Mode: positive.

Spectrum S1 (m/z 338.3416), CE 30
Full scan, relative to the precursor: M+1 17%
57.070/85 = C4H9+; 69.070/142 = C5H9+; 81.070/125 = C6H9+; 83.086/169 = C6H11+; 95.086/83 = C7H11+; 97.101/144 = C7H13+; 107.967/96; 303.306/146; 321.316/274 = C22H41O+ (NH3 lost); 338.342/999 = C22H44NO+ (precursor)
-> Lipid FA 22:1 amide (C22H43NO, [M+H]+); chains and positions are not fixed. Observed at 1105 s.

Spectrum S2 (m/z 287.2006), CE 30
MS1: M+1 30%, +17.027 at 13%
229.159/53 = C16H21O+ (C3H6O lost); 231.140/44; 245.153/49 = C16H21O2+ (C3H6 lost); 245.190/41 = C17H25O+ (C2H2O lost); 269.188/42; 272.177/58 = C18H24O2+•; 283.724/36; 287.201/999 = C19H27O2+ (precursor)
-> Ion formula C19H27O2+; adduct and structure open. Observed at 1105 s.
Chance of each structure for C19H26O2 [M+H]+: Methyldienolone, CC1(O)CCC2C3CCC4=CC(=O)CCC4=C3CCC21C, p=0.42; CC1(O)CCC2C3CCC4=C(CCC(=O)C4)C3=CCC21C, p=0.05; 17beta-Hydroxyandrosta-4,9(11)-dien-3-one, CC12CCC(=O)C=C1CCC1C2=CCC2(C)C(O)CCC12, p=0.04; not listed, p=0.49

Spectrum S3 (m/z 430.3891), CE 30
57.070/24; 107.967/97; 185.154/61 = C11H21O2+; 311.295/999 = C20H39O2+; 430.389/704 = C25H52NO4+ (precursor)
-> Ion formula C25H52NO4+; adduct and structure open. Observed at 1107 s.
Chance of each structure for C25H52NO4 [M]+: bis(2-hydroxyethyl)-methyl-(2-octadecanoyloxyethyl)azanium, CCCCCCCCCCCCCCCCCC(=O)OCC[N+](C)(CCO)CCO, p=0.36; not listed, p=0.64

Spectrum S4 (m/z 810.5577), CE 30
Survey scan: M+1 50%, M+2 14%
71.086/297 = C5H11+; 87.045/311 = C4H7O2+; 89.060/999 = C4H9O2+; 121.065/195 = C8H9O+; 133.086/714 = C6H13O3+; 175.097/220 = C8H15O4+; 177.113/355 = C8H17O4+; 247.205/193; 291.232/338 = C19H31O2+; 810.551/285 = C41H80NO14+ (precursor)
-> C41H80NO14+; most likely C41H76O14 as [M+NH4]+. No structure assigned. Observed at 1113 s.
Chance of each structure for C41H76O14 [M+NH4]+: CCCCCCCCCc1ccc(OCCOCCOCCOCCOCCOCCOCCOCCOCCOCCOCCOCCOCCO)cc1, p=0.46; CCCCCCC(C)(C)c1ccc(OCCOCCOCCOCCOCCOCCOCCOCCOCCOCCOCCOCCOCCO)cc1, p=0.07; CCC(C)CCC(CC)c1ccc(OCCOCCOCCOCCOCCOCCOCCOCCOCCOCCOCCOCCOCCO)cc1, p=0.05; CCCCCC(C)(CC)c1ccc(OCCOCCOCCOCCOCCOCCOCCOCCOCCOCCOCCOCCOCCO)cc1, p=0.04; not listed, p=0.38

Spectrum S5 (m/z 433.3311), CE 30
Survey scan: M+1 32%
104.924/83; 107.967/214; 161.133/156 = C12H17+; 225.900/82; 255.210/999 = C19H27+; 255.239/132; 273.221/993 = C19H29O+; 415.320/524 = C27H43O3+ (H2O lost); 429.730/89; 433.330/639 = C27H45O4+ (precursor)
-> Ion formula C27H45O4+; adduct and structure open. Observed at 1115 s.

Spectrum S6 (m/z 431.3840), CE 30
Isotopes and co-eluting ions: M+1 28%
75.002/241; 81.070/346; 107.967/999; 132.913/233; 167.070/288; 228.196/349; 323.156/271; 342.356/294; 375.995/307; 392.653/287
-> Unknown. Observed at 1117 s.

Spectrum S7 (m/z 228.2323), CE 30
67.054/25 = C5H7+; 69.070/19 = C5H9+; 81.070/47 = C6H9+; 83.086/40 = C6H11+; 95.086/91 = C7H11+; 97.101/19 = C7H13+; 109.101/49 = C8H13+; 175.148/56; 193.159/44; 228.232/999 = C14H30NO+ (precursor)
-> C14H30NO+; most likely C14H29NO as [M+H]+. No structure assigned. Observed at 1121 s.
Chance of each structure for C14H29NO [M+H]+: 2-aminotetradec-3-en-1-ol, CCCCCCCCCCC=CC(N)CO, p=0.27; not listed, p=0.73

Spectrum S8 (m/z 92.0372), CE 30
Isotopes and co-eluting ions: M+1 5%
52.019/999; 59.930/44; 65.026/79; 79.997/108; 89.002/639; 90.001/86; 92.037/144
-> No confident match or formula. Observed at 1122 s.

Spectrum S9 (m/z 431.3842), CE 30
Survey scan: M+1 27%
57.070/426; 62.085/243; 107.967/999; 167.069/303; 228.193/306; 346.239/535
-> No annotation. Observed at 1122 s.

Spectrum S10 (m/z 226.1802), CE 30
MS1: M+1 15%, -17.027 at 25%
67.054/357 = C5H7+; 81.070/815 = C6H9+; 90.977/395; 95.086/729 = C7H11+; 107.086/535 = C8H11+; 131.086/408 = C10H11+ (C3H13NO2 lost); 163.149/321 = C12H19+ (CH5NO2 lost); 173.132/901 = C13H17+ (2 H2O + NH3 lost); 209.153/315 = C13H21O2+ (NH3 lost); 226.181/999 = C13H24NO2+ (precursor)
-> Ion formula C13H24NO2+; adduct and structure open. Observed at 1122 s.

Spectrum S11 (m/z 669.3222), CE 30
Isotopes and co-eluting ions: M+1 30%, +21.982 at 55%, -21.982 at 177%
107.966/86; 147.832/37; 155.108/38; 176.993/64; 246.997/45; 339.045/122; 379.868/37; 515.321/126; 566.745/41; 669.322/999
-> No confident match or formula. Observed at 1124 s.

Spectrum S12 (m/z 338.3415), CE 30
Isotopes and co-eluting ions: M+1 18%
57.070/136 = C4H9+; 69.070/183 = C5H9+; 81.070/112 = C6H9+; 83.086/146 = C6H11+; 95.086/94 = C7H11+; 97.101/180 = C7H13+; 107.967/110; 303.305/152 = C22H39+ (H2O + NH3 lost); 321.314/232 = C22H41O+ (NH3 lost); 338.342/999 = C22H44NO+ (precursor)
-> Lipid FA 22:1 amide (C22H43NO, [M+H]+); chains and positions are not fixed. Observed at 1127 s.

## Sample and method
Acquired on: Thermo Q Exactive Orbitrap
Preparation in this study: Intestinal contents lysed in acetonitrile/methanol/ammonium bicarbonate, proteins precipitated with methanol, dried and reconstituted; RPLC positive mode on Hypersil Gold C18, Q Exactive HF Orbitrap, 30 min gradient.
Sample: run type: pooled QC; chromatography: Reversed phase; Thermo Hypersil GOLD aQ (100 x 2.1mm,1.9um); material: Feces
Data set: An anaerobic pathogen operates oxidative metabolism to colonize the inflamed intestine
